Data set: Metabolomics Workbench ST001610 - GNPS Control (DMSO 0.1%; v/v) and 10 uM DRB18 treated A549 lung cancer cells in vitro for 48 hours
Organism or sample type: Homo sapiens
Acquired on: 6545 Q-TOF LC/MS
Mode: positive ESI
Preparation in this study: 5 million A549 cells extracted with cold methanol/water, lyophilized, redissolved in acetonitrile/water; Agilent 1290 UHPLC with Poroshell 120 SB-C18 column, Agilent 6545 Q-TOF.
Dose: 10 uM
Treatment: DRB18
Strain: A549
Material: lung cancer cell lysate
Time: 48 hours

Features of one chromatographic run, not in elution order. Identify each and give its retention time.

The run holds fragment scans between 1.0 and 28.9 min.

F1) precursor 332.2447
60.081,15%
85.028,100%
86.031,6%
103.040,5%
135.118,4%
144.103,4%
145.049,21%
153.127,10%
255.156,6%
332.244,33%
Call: Peaks explained: 153.127 C10H17O+, 145.049 C6H9O4+, 85.028 C4H5O2+, 60.081 C3H10N+. acylcarnitine; CAR 10:0;O; C17H33NO5; [M+H]+. RT 11.8 min.

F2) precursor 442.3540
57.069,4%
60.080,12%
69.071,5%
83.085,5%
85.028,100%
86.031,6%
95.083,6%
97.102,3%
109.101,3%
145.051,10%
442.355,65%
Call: Peaks explained: 85.028 C4H5O2+, 83.085 C6H11+, 69.071 C5H9+, 60.080 C3H10N+. Level 3: CAR 18:1;O | C25H47NO5 | [M+H]+. Only the carbons, unsaturation and extra oxygens of the chain are known. RT 14.8 min.

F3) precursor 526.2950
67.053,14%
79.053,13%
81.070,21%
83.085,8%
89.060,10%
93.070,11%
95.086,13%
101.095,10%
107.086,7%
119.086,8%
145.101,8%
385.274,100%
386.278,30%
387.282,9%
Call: Fragment formulas: 385.274 C25H37O3+, 95.086 C7H11+, 81.070 C6H9+, 67.053 C5H7+. The ion is C27H45NO7P+. Class: Glycerophospholipids. Confidence 0.99. RT 14.8 min.

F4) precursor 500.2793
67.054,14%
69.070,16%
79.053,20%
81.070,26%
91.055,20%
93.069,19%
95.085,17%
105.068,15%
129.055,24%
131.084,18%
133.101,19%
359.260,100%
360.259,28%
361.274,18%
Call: Fragment formulas: 359.260 C23H35O3+, 129.055 C6H9O3+, 91.055 C7H7+, 81.070 C6H9+. lysophosphatidylethanolamine; LPE 20:5; C25H42NO7P; [M+H]+. RT 14.4 min.

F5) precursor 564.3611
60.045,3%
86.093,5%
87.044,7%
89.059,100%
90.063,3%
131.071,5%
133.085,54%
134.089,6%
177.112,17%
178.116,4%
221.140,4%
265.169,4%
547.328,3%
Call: Fragments: 133.085 C6H13O3+, 89.059 C4H9O2+. Tentative: dodecaethylene glycol (C24H50O13, [M+NH4]+), C(COCCOCCOCCOCCO)OCCOCCOCCOCCOCCOCCOCCO, or a close isomer. Compound class: Organic oxygen compounds > Organooxygen compounds. RT 9.4 min.

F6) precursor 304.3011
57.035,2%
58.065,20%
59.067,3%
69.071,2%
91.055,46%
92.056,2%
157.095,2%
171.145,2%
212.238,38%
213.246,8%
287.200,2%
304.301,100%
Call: Fragments: 212.238 C14H30N+, 91.055 C7H7+, 58.065 C3H8N+. Benzododecinium, CCCCCCCCCCCC[N+](C)(C)Cc1ccccc1 or a close isomer (C21H38N, [M]+). Class: Benzene and substituted derivatives. Confidence 0.94. RT 14.7 min.
Candidates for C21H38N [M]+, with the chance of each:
- Benzododecinium, CCCCCCCCCCCC[N+](C)(C)Cc1ccccc1, p=0.94
- none of these, p=0.06

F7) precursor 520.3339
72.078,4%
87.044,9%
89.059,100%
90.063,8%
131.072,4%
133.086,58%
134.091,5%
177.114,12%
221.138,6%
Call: Fragment formulas: 133.086 C6H13O3+, 89.059 C4H9O2+, 87.044 C4H7O2+. Neutral formula C22H46O12 ([M+NH4]+); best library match undecaethylene glycol, SMILES OCCOCCOCCOCCOCCOCCOCCOCCOCCOCCOCCO. Class: Organic oxygen compounds > Organooxygen compounds. RT 9.2 min.

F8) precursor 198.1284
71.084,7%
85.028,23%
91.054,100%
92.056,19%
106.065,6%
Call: Fragments: 106.065 C7H8N+, 91.054 C7H7+. The ion is C14H16N+. Class: Benzene and substituted derivatives. Confidence 0.99. RT 9.7 min.

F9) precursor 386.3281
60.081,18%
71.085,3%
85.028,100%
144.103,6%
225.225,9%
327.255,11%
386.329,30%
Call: Fragments: 85.028 C4H5O2+, 60.081 C3H10N+. Level 3: CAR 15:0 | C22H43NO4 | [M+H]+. RT 15.0 min.

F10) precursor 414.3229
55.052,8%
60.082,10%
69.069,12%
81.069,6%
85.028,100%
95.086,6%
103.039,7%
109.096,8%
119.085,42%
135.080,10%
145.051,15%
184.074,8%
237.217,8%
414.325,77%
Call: Assigned ions: 135.080 C9H11O+, 119.085 C9H11+, 103.039 C4H7O3+, 85.028 C4H5O2+. Fragments are those of a acylcarnitine. Mass fits CAR 16:1;O, C23H43NO5, as [M+H]+. Only the carbons, unsaturation and extra oxygens of the chain are known. RT 14.3 min.

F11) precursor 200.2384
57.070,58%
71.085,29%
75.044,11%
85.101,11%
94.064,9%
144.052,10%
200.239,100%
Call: Fragment formulas: 85.101 C6H13+, 71.085 C5H11+, 57.070 C4H9+. The ion is C13H30N+. Class: Organonitrogen compounds. Confidence 1.00. RT 14.0 min.

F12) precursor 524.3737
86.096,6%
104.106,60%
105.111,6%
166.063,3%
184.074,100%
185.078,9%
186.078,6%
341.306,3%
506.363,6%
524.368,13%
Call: Fragments: 184.074 C5H15NO4P+, 104.106 C5H14NO+, 86.096 C5H12N+. Fragments are those of a lysophosphatidylcholine. Mass fits LPC 18:0, C26H54NO7P, as [M+H]+. RT 13.7 min.

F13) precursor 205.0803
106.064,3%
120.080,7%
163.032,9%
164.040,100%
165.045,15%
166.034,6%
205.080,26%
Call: Fragments: 163.032 C8H7N2S+, 120.080 C8H10N+. C11H13N2S+; most likely C11H12N2S as [M+H]+. No structure assigned. Confidence 0.91. RT 9.7 min.

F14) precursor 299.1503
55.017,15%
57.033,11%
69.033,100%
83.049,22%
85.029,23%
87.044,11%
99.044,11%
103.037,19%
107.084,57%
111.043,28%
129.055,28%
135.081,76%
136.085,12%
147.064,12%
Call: Main product ions: 135.081 C9H11O+, 129.055 C6H9O3+, 69.033 C4H5O+. C15H23O6+; most likely C15H22O6 as [M+H]+. No structure assigned. Confidence 0.97. RT 10.2 min.
Candidates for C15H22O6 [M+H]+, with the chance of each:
- Cc1ccc(C2OCC(O)C(C(O)C(O)CO)O2)cc1C, p=0.14
- Cc1ccc(C2OC(CO)C(O)C(C(O)CO)O2)cc1C, p=0.11
- Cc1ccc(C2OCC(O)C(C(O)C(O)CO)O2)c(C)c1, p=0.05
- none of these, p=0.70

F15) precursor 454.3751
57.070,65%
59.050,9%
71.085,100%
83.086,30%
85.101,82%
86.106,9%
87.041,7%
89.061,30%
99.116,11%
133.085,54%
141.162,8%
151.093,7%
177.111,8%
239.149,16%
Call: Main product ions: 85.101 C6H13+, 71.085 C5H11+. C23H52NO7+; most likely C23H48O7 as [M+NH4]+. No structure assigned. Class: Organooxygen compounds. Confidence 0.96. RT 15.3 min.
Candidates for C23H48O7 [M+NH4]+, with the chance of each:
- CCCCCCCCCCOCC(C)OCCOCCOCCOCCOCCO (in silico), p=0.17
- none of these, p=0.83

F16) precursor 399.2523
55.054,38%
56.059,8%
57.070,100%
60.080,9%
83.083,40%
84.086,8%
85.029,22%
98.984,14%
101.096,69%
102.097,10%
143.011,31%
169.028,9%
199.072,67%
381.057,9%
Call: Fragments: 199.072 C6H16O5P+, 143.011 C2H8O5P+, 101.096 C6H13O+, 85.029 C4H5O2+, 57.070 C4H9+, 55.054 C4H7+. Tri(butoxyethyl)phosphate, CCCCOCCOP(=O)(OCCOCCCC)OCCOCCCC; C18H39O7P, [M+H]+. No standard was run. Class: Organic phosphoric acids and derivatives. Confidence 0.92. RT 15.1 min.
Candidates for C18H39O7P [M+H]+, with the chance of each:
- Tri(butoxyethyl)phosphate, CCCCOCCOP(=O)(OCCOCCCC)OCCOCCCC, p=0.92
- none of these, p=0.08

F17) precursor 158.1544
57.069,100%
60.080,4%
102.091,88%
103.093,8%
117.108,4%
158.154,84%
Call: Fragments: 102.091 C5H12NO+, 60.080 C3H10N+, 57.069 C4H9+. C9H20NO+; most likely C9H19NO as [M+H]+. No structure assigned. Confidence 0.96. RT 14.0 min.

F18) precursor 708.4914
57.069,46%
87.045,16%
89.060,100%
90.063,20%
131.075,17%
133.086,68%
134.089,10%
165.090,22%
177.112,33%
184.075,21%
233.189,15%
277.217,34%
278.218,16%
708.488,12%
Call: Main product ions: 277.217 C18H29O2+, 133.086 C6H13O3+, 89.060 C4H9O2+, 57.069 C4H9+. The ion is C36H70NO12+. Class: Benzene and substituted derivatives. Confidence 0.99. RT 15.1 min.

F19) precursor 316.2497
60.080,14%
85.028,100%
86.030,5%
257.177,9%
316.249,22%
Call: Fragments: 85.028 C4H5O2+, 60.080 C3H10N+. CAR 10:0, C17H33NO4, [M+H]+ (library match). Class: acylcarnitine. RT 13.5 min.

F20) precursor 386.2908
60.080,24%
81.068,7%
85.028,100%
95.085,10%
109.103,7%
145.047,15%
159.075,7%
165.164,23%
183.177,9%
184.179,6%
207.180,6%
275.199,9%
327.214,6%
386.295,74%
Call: Lipid: CAR 14:1;O (C21H39NO5, [M+H]+). RT 13.9 min.

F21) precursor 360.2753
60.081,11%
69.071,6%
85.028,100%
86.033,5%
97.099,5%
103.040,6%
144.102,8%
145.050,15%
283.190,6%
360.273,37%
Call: Main product ions: 145.050 C6H9O4+, 85.028 C4H5O2+, 60.081 C3H10N+. Lipid: CAR 12:0;O (C19H37NO5, [M+H]+). RT 13.5 min.

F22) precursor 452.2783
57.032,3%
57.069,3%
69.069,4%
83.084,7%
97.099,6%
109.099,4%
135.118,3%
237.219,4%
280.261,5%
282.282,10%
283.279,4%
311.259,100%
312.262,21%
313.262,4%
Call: Main product ions: 311.259 C19H35O3+, 69.069 C5H9+. LPE 16:1, C21H42NO7P, [M+H]+; lysophosphatidylethanolamine by its class-specific fragments. The chain is known only by its carbons and double bonds. RT 14.6 min.

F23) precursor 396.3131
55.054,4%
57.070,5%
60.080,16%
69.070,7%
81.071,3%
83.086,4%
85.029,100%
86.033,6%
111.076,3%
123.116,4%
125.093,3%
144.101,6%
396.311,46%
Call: Peaks explained: 85.029 C4H5O2+, 69.070 C5H9+, 60.080 C3H10N+. The ion is C23H42NO4+. Class: Fatty Acyls. Confidence 1.00. RT 14.5 min.

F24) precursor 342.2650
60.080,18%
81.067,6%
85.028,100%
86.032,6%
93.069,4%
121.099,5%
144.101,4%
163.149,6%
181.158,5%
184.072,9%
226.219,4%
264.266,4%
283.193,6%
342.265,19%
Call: The ion is C19H36NO4+. Class: Fatty Acyls. Confidence 1.00. RT 13.8 min.

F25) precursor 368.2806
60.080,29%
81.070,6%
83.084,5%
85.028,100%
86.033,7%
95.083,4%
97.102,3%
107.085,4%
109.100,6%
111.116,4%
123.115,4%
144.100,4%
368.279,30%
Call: Main product ions: 85.028 C4H5O2+, 81.070 C6H9+, 60.080 C3H10N+. The ion is C21H38NO4+. Class: Fatty Acyls. Confidence 1.00. RT 14.1 min.

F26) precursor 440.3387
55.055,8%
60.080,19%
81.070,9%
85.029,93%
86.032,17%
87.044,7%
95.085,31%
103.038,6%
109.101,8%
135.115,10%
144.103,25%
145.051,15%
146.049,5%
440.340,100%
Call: Fragment formulas: 144.103 C7H14NO2+, 95.085 C7H11+, 85.029 C4H5O2+. Lipid: CAR 18:2;O (C25H45NO5, [M+H]+). RT 14.4 min.

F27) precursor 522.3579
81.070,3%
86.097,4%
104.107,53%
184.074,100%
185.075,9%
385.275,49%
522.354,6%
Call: Peaks explained: 385.275 C25H37O3+, 184.074 C5H15NO4P+, 104.107 C5H14NO+. LPC 18:1, C26H52NO7P, [M+H]+; lysophosphatidylcholine by its class-specific fragments. RT 14.8 min.

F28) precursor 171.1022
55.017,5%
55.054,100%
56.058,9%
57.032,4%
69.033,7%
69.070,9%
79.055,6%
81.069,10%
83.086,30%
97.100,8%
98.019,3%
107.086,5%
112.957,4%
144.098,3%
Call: Fragment formulas: 83.086 C6H11+, 81.069 C6H9+, 55.054 C4H7+. The ion is C9H15O3+. Class: Lactones. Confidence 1.00. RT 10.6 min.
